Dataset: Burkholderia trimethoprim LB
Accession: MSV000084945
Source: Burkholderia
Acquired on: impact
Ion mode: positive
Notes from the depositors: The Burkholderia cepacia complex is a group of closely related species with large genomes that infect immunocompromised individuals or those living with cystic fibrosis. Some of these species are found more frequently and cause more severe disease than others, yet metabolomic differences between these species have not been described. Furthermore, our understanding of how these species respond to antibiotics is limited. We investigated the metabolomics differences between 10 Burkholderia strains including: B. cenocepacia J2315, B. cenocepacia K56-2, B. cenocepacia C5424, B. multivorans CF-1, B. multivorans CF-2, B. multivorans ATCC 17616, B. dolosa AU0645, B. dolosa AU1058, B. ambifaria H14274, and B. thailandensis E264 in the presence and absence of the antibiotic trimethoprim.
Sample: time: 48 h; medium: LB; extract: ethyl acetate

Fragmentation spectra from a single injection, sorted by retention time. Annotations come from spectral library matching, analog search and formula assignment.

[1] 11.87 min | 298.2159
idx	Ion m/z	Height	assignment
1	144.081	5	C10H10N+
2	172.075	3	C11H10NO+
3	173.083	40	C11H11NO+•
4	174.088	7
5	184.075	6	C12H10NO+
6	186.091	7	C12H12NO+
7	187.098	3
8	198.091	6	C13H12NO+
9	200.106	3	C13H14NO+ loss of C7H14
10	298.216	100	C20H28NO+ precursor
Annotation: Ion C20H28NO+, likely [M+H]+ of C20H27NO; structure open.
Chance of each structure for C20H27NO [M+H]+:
  2-dec-2-enyl-3-methyl-1H-quinolin-4-one, CCCCCCCC=CCc1[nH]c2ccccc2c(=O)c1C (in silico), p=8%
  3-ethyl-2-non-2-enyl-1H-quinolin-4-one, CCCCCCC=CCc1[nH]c2ccccc2c(=O)c1CC, p=7%
  1,3-dimethyl-2-[(E)-non-2-enyl]quinolin-4-one, CCCCCCC=CCc1c(C)c(=O)c2ccccc2n1C, p=4%
  none of these, p=81%

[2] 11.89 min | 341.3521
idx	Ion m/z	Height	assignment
1	69.070	2	C5H9+
2	85.101	3	C6H13+
3	86.097	46	C5H12N+
4	87.100	4
5	95.086	3	C7H11+
6	103.123	3	C5H15N2+
7	256.264	4	C16H34NO+ loss of C5H11N
8	324.326	7	C21H42NO+ loss of NH3
9	341.353	100	C21H45N2O+ precursor
Annotation: Ion C21H45N2O+, likely [M+H]+ of C21H44N2O; structure open. Likely class: Fatty Acyls.
Chance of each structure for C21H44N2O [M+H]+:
  N-(5-aminopentyl)hexadecanamide, CCCCCCCCCCCCCCCC(=O)NCCCCCN (in silico), p=11%
  none of these, p=89%

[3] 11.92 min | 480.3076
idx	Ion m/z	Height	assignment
1	83.085	9	C6H11+
2	95.086	9	C7H11+
3	109.102	6	C8H13+
4	216.063	6	C5H15NO6P+
5	308.294	17	C20H38NO+
6	339.289	100	C21H39O3+
7	340.293	21
8	419.253	7	C21H40O6P+ loss of C2H7NO
9	462.297	22	C23H45NO6P+ loss of H2O
10	480.308	55	C23H47NO7P+ precursor
Annotation: Fragments are those of a lysophosphatidylethanolamine. Mass fits LPE 18:1, C23H46NO7P, as [M+H]+.

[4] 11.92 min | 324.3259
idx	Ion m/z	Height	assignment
1	86.096	23	C5H12N+
2	173.085	6
3	256.262	7	C16H34NO+ loss of C5H8
4	284.203	13
5	324.326	100	C21H42NO+ precursor
Annotation: Composition C21H42NO+; not identified further.
Chance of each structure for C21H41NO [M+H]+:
  1-piperidin-1-ylhexadecan-1-one, CCCCCCCCCCCCCCCC(=O)N1CCCCC1, p=47%
  N-cyclopentylhexadecanamide, CCCCCCCCCCCCCCCC(=O)NC1CCCC1, p=15%
  none of these, p=38%

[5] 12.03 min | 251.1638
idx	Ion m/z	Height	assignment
1	105.033	29	C7H5O+
2	120.057	63	C8H8O+•
3	121.063	12
4	152.047	100	C8H8O3+•
5	153.050	8
6	162.104	10	C11H14O+•
7	163.075	31	C10H11O2+ loss of C5H12O
8	178.098	18	C11H14O2+•
9	251.164	18	C15H23O3+ precursor
Annotation: Composition C15H23O3+; not identified further.

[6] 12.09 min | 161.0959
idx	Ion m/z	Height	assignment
1	91.054	7	C7H7+ loss of C4H6O
2	105.070	20	C8H9+ loss of C3H4O
3	117.070	6	C9H9+ loss of C2H4O
4	121.064	16	C8H9O+ loss of C3H4
5	128.061	7
6	131.049	18	C9H7O+ loss of C2H6
7	133.100	8	C10H13+ loss of CO
8	145.065	12	C10H9O+ loss of CH4
9	146.072	21	C10H10O+•
10	161.096	100	C11H13O+ precursor
Annotation: Composition C11H13O+; not identified further.

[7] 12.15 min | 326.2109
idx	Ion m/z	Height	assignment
1	173.083	17	C11H11NO+•
2	284.200	100	C19H26NO+ loss of C2H2O
3	285.204	20
4	326.211	5	C21H28NO2+ precursor
Annotation: Ion C21H28NO2+, likely [M+H]+ of C21H27NO2; structure open. Likely class: Quinolines and derivatives.
Chance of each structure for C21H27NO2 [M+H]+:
  [3-methyl-2-[(E)-non-2-enyl]quinolin-4-yl] acetate, CCCCCCC=CCc1nc2ccccc2c(OC(C)=O)c1C, p=41%
  none of these, p=59%

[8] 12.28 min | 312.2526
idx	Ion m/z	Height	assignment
1	81.070	13	C6H9+
2	83.086	8	C6H11+
3	95.085	25	C7H11+
4	109.101	14	C8H13+
5	173.084	12
6	186.091	9
7	224.237	100	C15H30N+ loss of C3H4O3
8	225.240	17
9	266.248	46	C17H32NO+ loss of CH2O2
10	270.243	34	C16H32NO2+ loss of C2H2O
Annotation: Ion C18H34NO3+, likely [M+H]+ of C18H33NO3; structure open. Likely class: Carboxylic acids and derivatives.
Chance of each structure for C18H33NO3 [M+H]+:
  CCCCCCC=CCCCCCCC(NC(C)=O)C(=O)O (in silico), p=16%
  none of these, p=84%

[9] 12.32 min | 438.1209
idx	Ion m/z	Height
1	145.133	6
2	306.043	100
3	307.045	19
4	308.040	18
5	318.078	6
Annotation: Unassigned.

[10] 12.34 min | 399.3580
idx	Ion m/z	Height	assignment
1	86.096	64	C5H12N+
2	112.075	11	C6H10NO+
3	128.107	57	C7H14NO+
4	129.103	29	C6H13N2O+
5	145.133	63	C7H17N2O+
6	171.113	20	C8H15N2O2+
7	381.346	48	C23H45N2O2+ loss of H2O
8	382.351	14
9	397.378	16
10	399.358	100	C23H47N2O3+ precursor
Annotation: Ion C23H47N2O3+, likely [M+H]+ of C23H46N2O3; structure open.
Chance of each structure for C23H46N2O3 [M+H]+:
  CCCCCCCCCCCCCCC(O)C(=O)NCCCCCNC(C)=O (in silico), p=11%
  CCCCCCCCCCCCCC(O)CC(=O)NCCCCCNC(C)=O (in silico), p=7%
  none of these, p=82%

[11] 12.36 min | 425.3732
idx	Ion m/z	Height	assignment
1	84.081	74	C5H10N+
2	85.084	3
3	129.102	21	C6H13N2O+
4	130.086	36	C6H12NO2+
5	147.113	11	C6H15N2O2+
6	425.373	100	C25H49N2O3+ precursor
Annotation: Ion C25H49N2O3+, likely [M+H]+ of C25H48N2O3; structure open. Likely class: Carboxylic acids and derivatives.

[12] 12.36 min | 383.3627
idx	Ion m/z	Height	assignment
1	70.065	30	C4H8N+
2	83.086	4	C6H11+
3	88.076	25	C4H10NO+
4	336.326	25	C22H42NO+ loss of CH5NO
5	337.329	7
6	365.353	92	C23H45N2O+ loss of H2O
7	366.355	24
8	383.363	100	C23H47N2O2+ precursor
Annotation: Ion C23H47N2O2+, likely [M+H]+ of C23H46N2O2; structure open.

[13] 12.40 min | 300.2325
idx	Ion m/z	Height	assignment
1	144.081	2	C10H10N+
2	173.083	22	C11H11NO+•
3	174.088	4
4	186.091	7	C12H12NO+
5	187.098	3
6	200.107	1	C13H14NO+
7	300.233	100	C20H30NO+ precursor
Annotation: Ion C20H30NO+, likely [M+H]+ of C20H29NO; structure open. Likely class: Quinolines and derivatives.
Chance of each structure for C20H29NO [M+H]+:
  2-decyl-3-methyl-1H-quinolin-4-one, CCCCCCCCCCc1[nH]c2ccccc2c(=O)c1C (in silico), p=19%
  2-Undecyl-4(1H)-quinolinone, CCCCCCCCCCCc1cc(=O)c2ccccc2[nH]1, p=4%
  CCCCCCCCCCc1cc(OC)c2ccccc2n1, p=4%
  2-(6,7-dimethyloctyl)-3-methyl-1H-quinolin-4-one, Cc1c(CCCCCC(C)C(C)C)[nH]c2ccccc2c1=O, p=4%
  1-methyl-2-n-decylquinolin-4(1h)-one, CCCCCCCCCCc1cc(=O)c2ccccc2n1C, p=3%
  none of these, p=66%

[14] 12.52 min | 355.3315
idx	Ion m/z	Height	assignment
1	86.096	52	C5H12N+
2	87.099	3
3	128.107	44	C7H14NO+
4	129.111	3
5	145.133	69	C7H17N2O+
6	146.137	5
7	296.295	4	C19H38NO+ loss of C2H5NO
8	313.322	4	C19H41N2O+ loss of C2H2O
9	355.332	100	C21H43N2O2+ precursor
Annotation: Ion C21H43N2O2+, likely [M+H]+ of C21H42N2O2; structure open.
Chance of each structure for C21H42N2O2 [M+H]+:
  CCCCCCCCCCCCCC(=O)NCCCCCNC(C)=O (in silico), p=20%
  none of these, p=80%

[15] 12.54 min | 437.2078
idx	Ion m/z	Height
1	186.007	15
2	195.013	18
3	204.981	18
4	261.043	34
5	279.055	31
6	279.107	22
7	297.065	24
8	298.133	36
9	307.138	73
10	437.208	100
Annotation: No annotation.

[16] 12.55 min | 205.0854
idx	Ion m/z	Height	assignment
1	121.028	17	C7H5O2+ loss of C5H8O
2	149.023	100	C8H5O3+ loss of C4H8
3	150.027	9
Annotation: Composition C12H13O3+; not identified further.
Chance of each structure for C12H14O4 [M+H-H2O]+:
  Monobutyl phthalate, CCCCOC(=O)c1ccccc1C(=O)O, p=42%
  none of these, p=58%

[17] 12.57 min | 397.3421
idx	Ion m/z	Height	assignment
1	70.065	51	C4H8N+
2	100.076	11	C5H10NO+
3	112.076	49	C6H10NO+
4	129.102	21	C6H13N2O+
5	147.112	7	C6H15N2O2+
6	320.295	5	C21H38NO+ loss of C2H7NO2
7	337.321	5	C21H41N2O+ loss of C2H4O2
8	379.331	100	C23H43N2O2+ loss of H2O
9	380.335	24
10	397.342	23	C23H45N2O3+ precursor
Annotation: Ion C23H45N2O3+, likely [M+H]+ of C23H44N2O3; structure open. Likely class: Carboxylic acids and derivatives.

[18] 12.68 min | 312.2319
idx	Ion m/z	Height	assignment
1	144.080	5	C10H10N+
2	172.076	3	C11H10NO+
3	173.083	51	C11H11NO+•
4	174.088	8
5	184.076	5	C12H10NO+
6	186.091	7	C12H12NO+
7	187.097	2
8	198.091	5	C13H12NO+
9	200.107	3	C13H14NO+
10	312.232	100	C21H30NO+ precursor
Annotation: C21H29NO, [M+H]+, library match (level 2). SMILES CCCCCCCCC=CCc1[nH]c2ccccc2c(=O)c1C Branching and double-bond position are not determined by this spectrum.

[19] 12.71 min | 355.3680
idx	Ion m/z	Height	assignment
1	71.086	4	C5H11+
2	85.101	3	C6H13+
3	86.096	69	C5H12N+
4	353.352	7
5	355.368	100	C22H47N2O+ precursor
Annotation: Composition C22H47N2O+; not identified further.

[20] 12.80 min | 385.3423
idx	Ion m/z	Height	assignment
1	70.065	56	C4H8N+
2	100.076	9	C5H10NO+
3	112.076	45	C6H10NO+
4	113.079	4
5	129.102	24	C6H13N2O+
6	147.113	8	C6H15N2O2+
7	367.331	100	C22H43N2O2+ loss of H2O
8	368.335	22
9	385.342	28	C22H45N2O3+ precursor
Annotation: Ion C22H45N2O3+, likely [M+H]+ of C22H44N2O3; structure open. Likely class: Carboxylic acids and derivatives.

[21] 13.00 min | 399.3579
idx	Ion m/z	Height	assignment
1	69.070	5	C5H9+
2	86.096	78	C5H12N+
3	128.107	53	C7H14NO+
4	129.103	17
5	145.134	62	C7H17N2O+
6	171.113	8	C8H15N2O2+
7	340.320	5	C21H42NO2+ loss of C2H5NO
8	357.347	6	C21H45N2O2+ loss of C2H2O
9	381.347	11	C23H45N2O2+ loss of H2O
10	399.358	100	C23H47N2O3+ precursor
Annotation: Ion C23H47N2O3+, likely [M+H]+ of C23H46N2O3; structure open.
Chance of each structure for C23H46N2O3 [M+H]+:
  CCCCCCCCCCCCCCC(O)C(=O)NCCCCCNC(C)=O (in silico), p=11%
  CCCCCCCCCCCCCC(O)CC(=O)NCCCCCNC(C)=O (in silico), p=7%
  none of these, p=82%

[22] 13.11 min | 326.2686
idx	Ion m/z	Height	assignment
1	81.069	13	C6H9+
2	95.086	28	C7H11+
3	109.101	21	C8H13+
4	123.117	12	C9H15+
5	238.253	100	C16H32N+ loss of C3H4O3
6	239.256	14
7	280.264	62	C18H34NO+ loss of CH2O2
8	281.267	15
9	284.259	47	C17H34NO2+ loss of C2H2O
10	326.269	30	C19H36NO3+ precursor
Annotation: Ion C19H36NO3+, likely [M+H]+ of C19H35NO3; structure open. Likely class: Carboxylic acids and derivatives.
Chance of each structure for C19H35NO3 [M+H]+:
  CCCCCCC=CCCCCCCCC(NC(C)=O)C(=O)O (in silico), p=12%
  none of these, p=88%

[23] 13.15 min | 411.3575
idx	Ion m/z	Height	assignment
1	70.065	54	C4H8N+
2	100.075	11	C5H10NO+
3	112.076	51	C6H10NO+
4	129.102	25	C6H13N2O+
5	147.113	7	C6H15N2O2+
6	334.310	5	C22H40NO+ loss of C2H7NO2
7	393.348	100	C24H45N2O2+ loss of H2O
8	394.351	23
9	411.359	37	C24H47N2O3+ precursor
Annotation: Ion C24H47N2O3+, likely [M+H]+ of C24H46N2O3; structure open.

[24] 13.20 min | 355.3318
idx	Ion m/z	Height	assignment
1	69.070	6	C5H9+
2	86.097	39	C5H12N+
3	87.099	4
4	95.085	6	C7H11+
5	114.091	42	C6H12NO+
6	131.118	100	C6H15N2O+
7	132.121	7
8	327.338	20	C20H43N2O+ loss of CO
9	328.340	7
10	355.332	99	C21H43N2O2+ precursor
Annotation: Ion C21H43N2O2+, likely [M+H]+ of C21H42N2O2; structure open.

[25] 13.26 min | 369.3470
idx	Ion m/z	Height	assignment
1	72.044	3	C3H6NO+
2	86.096	55	C5H12N+
3	87.100	3
4	128.107	51	C7H14NO+
5	129.110	4
6	145.133	72	C7H17N2O+
7	146.137	6
8	310.311	4	C20H40NO+ loss of C2H5NO
9	369.347	100	C22H45N2O2+ precursor
Annotation: Ion C22H45N2O2+, likely [M+H]+ of C22H44N2O2; structure open. Likely class: Carboximidic acids and derivatives.
Chance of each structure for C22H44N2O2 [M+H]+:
  CCCCCCCCCCCCCCC(=O)NCCCCCNC(C)=O (in silico), p=13%
  none of these, p=87%

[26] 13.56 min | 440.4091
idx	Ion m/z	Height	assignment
1	84.081	6	C5H10N+
2	85.064	6	C5H9O+
3	102.091	24	C5H12NO+
4	103.095	3
5	123.118	3	C9H15+
6	283.263	48	C18H35O2+
7	284.267	11
8	340.321	26	C21H42NO2+
9	341.323	4
10	440.410	100	C27H54NO3+ precursor
Annotation: Ion C27H54NO3+, likely [M+H]+ of C27H53NO3; structure open. Likely class: Fatty Acyls.
Chance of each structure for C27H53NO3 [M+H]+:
  CCCCCCCCCCCCCCCC(=O)OCCN1C(C)(C)CC(O)CC1(C)C (in silico), p=21%
  none of these, p=79%

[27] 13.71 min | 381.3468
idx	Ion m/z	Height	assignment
1	69.070	6
2	81.070	4	C6H9+
3	86.096	44	C5H12N+
4	95.086	5	C7H11+
5	114.091	47
6	131.118	97	C6H15N2O+
7	132.121	6
8	353.352	19
9	354.355	4
10	381.347	100	C23H45N2O2+ precursor
Annotation: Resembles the [M+H]+ spectrum of FA 17:1 amide of leucine (m/z 382.3316); the precursor differs by +HN -O. So [M+H]+ of C23H44N2O2. The formula is firmer than the structure.

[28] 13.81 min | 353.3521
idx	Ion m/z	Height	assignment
1	86.096	64	C5H12N+
2	97.101	4	C7H13+
3	103.123	6	C5H15N2+
4	336.327	4	C22H42NO+ loss of NH3
5	353.353	100	C22H45N2O+ precursor
Annotation: Ion C22H45N2O+, likely [M+H]+ of C22H44N2O; structure open.

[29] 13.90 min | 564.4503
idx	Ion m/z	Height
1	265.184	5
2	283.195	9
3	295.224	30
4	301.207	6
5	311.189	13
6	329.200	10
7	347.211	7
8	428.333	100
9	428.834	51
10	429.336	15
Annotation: No confident match or formula.

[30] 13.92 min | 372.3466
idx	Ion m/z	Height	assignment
1	73.028	4	C3H5O2+
2	86.060	8	C4H8NO+
3	102.055	32	C4H8NO2+
4	116.070	86	C5H10NO2+
5	117.074	4
6	131.118	6
7	294.315	9	C20H40N+ loss of C2H6O3
8	370.351	7
9	372.347	100	C22H46NO3+ precursor
Annotation: Ion C22H46NO3+, likely [M+H]+ of C22H45NO3; structure open.
Chance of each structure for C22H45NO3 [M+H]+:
  CCCCCCCCCCCCCCCCCCNC(C(=O)O)C(C)O, p=36%
  CCCCCCCCCCCCCCCCCC[N+](C)([O-])CCC(=O)O (in silico), p=3%
  none of these, p=61%

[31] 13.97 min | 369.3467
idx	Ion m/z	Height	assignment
1	86.096	49	C5H12N+
2	95.086	4	C7H11+
3	103.123	4
4	114.091	50
5	116.071	5
6	131.118	96	C6H15N2O+
7	132.121	6
8	341.353	17
9	369.347	100	C22H45N2O2+ precursor
Annotation: Level 3: related to the [M+H]+ ion of Leu-C16:0, CCCCCCCCCCCCCCCC(=O)NC(CC(C)C)C(=O)O, with +HN -O (-0.9840 Da). Ion C22H45N2O2+, neutral C22H44N2O2. The link is tentative.

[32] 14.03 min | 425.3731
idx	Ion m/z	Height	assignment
1	70.065	55	C4H8N+
2	100.076	8	C5H10NO+
3	112.076	48	C6H10NO+
4	129.102	24	C6H13N2O+
5	147.113	11	C6H15N2O2+
6	348.327	4	C23H42NO+ loss of C2H7NO2
7	407.364	100	C25H47N2O2+ loss of H2O
8	408.366	25
9	425.375	29	C25H49N2O3+ precursor
Annotation: Ion C25H49N2O3+, likely [M+H]+ of C25H48N2O3; structure open.

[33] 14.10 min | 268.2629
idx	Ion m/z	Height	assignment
1	69.070	9	C5H9+
2	81.070	9	C6H9+
3	83.086	19	C6H11+
4	95.085	11	C7H11+
5	97.101	13	C7H13+
6	100.076	9	C5H10NO+
7	114.091	9	C6H12NO+
8	233.227	22	C17H29+ loss of H2O + NH3
9	251.237	24	C17H31O+ loss of NH3
10	268.263	100	C17H34NO+ precursor
Annotation: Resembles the [M+H]+ spectrum of FA 18:1 amide (m/z 282.2791); the precursor differs by -CH2. So [M+H]+ of C17H33NO. Most simply one CH2 fewer (demethylated form or lower homolog), position undetermined. Treat the relationship as a lead only.

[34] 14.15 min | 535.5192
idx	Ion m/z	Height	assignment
1	83.085	8	C6H11+
2	97.101	9	C7H13+
3	135.117	5	C10H15+
4	233.226	9	C17H29+
5	251.236	14	C17H31O+
6	268.263	100	C17H34NO+
7	269.267	18
Annotation: Composition C34H67N2O2+; not identified further.

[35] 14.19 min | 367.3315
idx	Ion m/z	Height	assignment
1	82.065	9	C5H8N+
2	84.081	100	C5H10N+
3	85.085	10
4	99.092	10	C5H11N2+
5	100.076	12	C5H10NO+
6	131.117	5	C6H15N2O+
7	334.310	14
8	349.322	7	C22H41N2O+ loss of H2O
9	367.332	10	C22H43N2O2+ precursor
Annotation: Composition C22H43N2O2+; not identified further.

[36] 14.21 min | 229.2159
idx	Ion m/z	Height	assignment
1	69.070	8	C5H9+
2	81.070	8	C6H9+
3	83.085	9	C6H11+
4	85.101	17	C6H13+
5	89.060	32
6	95.086	13	C7H11+
7	97.064	6	C6H9O+
8	103.075	28	C5H11O2+
9	117.090	12	C6H13O2+
10	229.216	100	C14H29O2+ precursor
Annotation: Ion C14H29O2+, likely [M+H]+ of C14H28O2; structure open. Likely class: Fatty Acyls.
Chance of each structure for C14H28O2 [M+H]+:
  Ethyl dodecanoate, CCCCCCCCCCCC(=O)OCC, p=8%
  Myristic acid, CCCCCCCCCCCCCC(=O)O, p=7%
  none of these, p=85%

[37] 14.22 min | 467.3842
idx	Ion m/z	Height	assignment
1	84.081	48	C5H10N+
2	126.091	100	C7H12NO+
3	127.095	7
4	143.118	9	C7H15N2O+
5	189.123	42	C8H17N2O3+
6	449.373	8	C27H49N2O3+ loss of H2O
7	467.384	23	C27H51N2O4+ precursor
Annotation: Ion C27H51N2O4+, likely [M+H]+ of C27H50N2O4; structure open. Likely class: Carboxylic acids and derivatives.

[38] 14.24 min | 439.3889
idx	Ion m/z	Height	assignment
1	69.070	4	C5H9+
2	86.096	49	C5H12N+
3	95.086	3	C7H11+
4	128.107	40	C7H14NO+
5	129.103	14
6	145.134	54	C7H17N2O+
7	171.113	5	C8H15N2O2+
8	397.378	5	C24H49N2O2+ loss of C2H2O
9	421.378	7	C26H49N2O2+ loss of H2O
10	439.390	100	C26H51N2O3+ precursor
Annotation: Composition C26H51N2O3+; not identified further.
